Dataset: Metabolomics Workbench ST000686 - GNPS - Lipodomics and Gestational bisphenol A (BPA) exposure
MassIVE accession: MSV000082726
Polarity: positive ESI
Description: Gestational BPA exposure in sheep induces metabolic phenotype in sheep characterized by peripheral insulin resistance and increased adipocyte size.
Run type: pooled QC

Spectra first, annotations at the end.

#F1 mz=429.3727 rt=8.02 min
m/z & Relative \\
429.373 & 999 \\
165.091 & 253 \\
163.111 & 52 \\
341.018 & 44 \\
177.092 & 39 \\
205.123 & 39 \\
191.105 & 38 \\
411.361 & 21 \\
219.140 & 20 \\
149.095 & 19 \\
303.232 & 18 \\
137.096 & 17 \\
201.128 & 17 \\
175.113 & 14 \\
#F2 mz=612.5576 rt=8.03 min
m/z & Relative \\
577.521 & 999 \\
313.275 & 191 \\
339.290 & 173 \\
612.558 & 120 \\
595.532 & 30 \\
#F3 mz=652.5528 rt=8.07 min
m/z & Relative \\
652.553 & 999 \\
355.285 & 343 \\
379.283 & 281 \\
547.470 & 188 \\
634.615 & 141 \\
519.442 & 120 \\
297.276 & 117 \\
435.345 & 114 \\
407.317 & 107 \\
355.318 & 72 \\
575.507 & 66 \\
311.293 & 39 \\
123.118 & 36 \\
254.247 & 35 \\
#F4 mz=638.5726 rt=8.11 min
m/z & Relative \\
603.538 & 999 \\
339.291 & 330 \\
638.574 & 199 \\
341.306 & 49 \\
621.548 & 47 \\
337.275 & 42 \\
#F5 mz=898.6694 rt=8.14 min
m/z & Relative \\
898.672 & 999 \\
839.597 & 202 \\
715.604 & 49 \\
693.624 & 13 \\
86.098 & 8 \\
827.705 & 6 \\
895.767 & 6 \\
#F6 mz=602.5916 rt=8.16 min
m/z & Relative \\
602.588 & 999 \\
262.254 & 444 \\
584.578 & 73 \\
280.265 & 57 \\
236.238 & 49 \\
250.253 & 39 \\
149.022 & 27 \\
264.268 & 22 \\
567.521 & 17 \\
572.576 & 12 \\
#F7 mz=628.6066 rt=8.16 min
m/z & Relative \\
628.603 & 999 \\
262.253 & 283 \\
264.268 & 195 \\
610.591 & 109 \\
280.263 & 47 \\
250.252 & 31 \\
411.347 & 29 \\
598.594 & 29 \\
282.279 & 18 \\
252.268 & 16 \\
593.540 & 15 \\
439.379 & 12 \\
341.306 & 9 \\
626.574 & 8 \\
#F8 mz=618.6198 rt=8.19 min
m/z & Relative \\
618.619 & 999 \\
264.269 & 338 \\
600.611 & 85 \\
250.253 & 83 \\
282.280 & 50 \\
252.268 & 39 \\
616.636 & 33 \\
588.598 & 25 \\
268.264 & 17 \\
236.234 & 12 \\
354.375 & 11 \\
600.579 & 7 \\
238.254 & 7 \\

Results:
F1 (429.3727): The ion is C29H49O2+. Class: Prenol lipids.
Possible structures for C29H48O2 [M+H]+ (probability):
- 0.26 Cc1c(C)c2c(c(C)c1O)CCC(C)(C=CCC(C)CCCC(C)CCCC(C)C)O2
- 0.74 not listed
Peak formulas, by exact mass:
- 429.373: precursor
- 411.361: C29H47O+ (H2O lost)
- 303.232: C20H31O2+
- 205.123: C13H17O2+
- 201.128: C14H17O+
- 177.092: C11H13O2+
- 165.091: C10H13O2+
- 163.111: C11H15O+
- 137.096: C9H13O+
F2 (612.5576): Likely formula C37H70O5 ([M+NH4]+, ion C37H74NO5+). Class: Glycerolipids.
Peak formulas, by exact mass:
- 612.558: precursor
- 577.521: C37H69O4+ (H2O + NH3 lost)
- 339.290: C21H39O3+
- 313.275: C19H37O3+
F3 (652.5528): [M+NH4]+ of TG 36:2, C39H70O6 (rule-based lipid annotation).
Peak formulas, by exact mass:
- 652.553: precursor
- 575.507: C37H67O4+ (C2H7NO2 lost)
- 547.470: C35H63O4+
- 519.442: C33H59O4+
- 435.345: C27H47O4+
- 407.317: C25H43O4+
- 379.283: C23H39O4+
- 355.285: C21H39O4+
- 311.293: C20H39O2+
- 254.247: C16H32NO+
F4 (638.5726): Level 3: DG 18:1_18:1 | C39H72O5 | [M+NH4]+. Chain lengths come from the fragments; sn-positions and double-bond positions are open.
Peak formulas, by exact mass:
- 638.574: precursor
- 621.548: C39H73O5+ (NH3 lost)
- 603.538: C39H71O4+ (H2O + NH3 lost)
- 341.306: C21H41O3+
- 339.291: C21H39O3+
- 337.275: C21H37O3+
F5 (898.6694): Likely formula C52H94NO7P ([M+Na]+, ion C52H94NNaO7P+). Class: Glycerophospholipids.
Peak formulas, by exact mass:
- 898.672: precursor
- 839.597: C49H85NaO7P+ (C3H9N lost)
F6 (602.5916): The ion is C40H76NO2+. Class: Fatty Acyls.
Peak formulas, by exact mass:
- 602.588: precursor
- 584.578: C40H74NO+ (H2O lost)
- 280.265: C18H34NO+
- 264.268: C18H34N+
- 262.254: C18H32N+
- 250.253: C17H32N+
- 236.238: C16H30N+
F7 (628.6066): The ion is C42H78NO2+.
Peak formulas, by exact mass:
- 628.603: precursor
- 610.591: C42H76NO+ (H2O lost)
- 598.594: C41H76NO+ (CH2O lost)
- 282.279: C18H36NO+
- 280.263: C18H34NO+
- 264.268: C18H34N+
- 262.253: C18H32N+
- 252.268: C17H34N+
- 250.252: C17H32N+
F8 (618.6198): Head-group and chain ions give ceramide: Cer 18:1;O2/23:0, C41H81NO3, [M+H-H2O]+. Double-bond positions are not determined.
Peak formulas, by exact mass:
- 618.619: precursor
- 600.611: C41H78NO+ (H2O lost)
- 282.280: C18H36NO+
- 268.264: C17H34NO+
- 264.269: C18H34N+
- 252.268: C17H34N+
- 250.253: C17H32N+
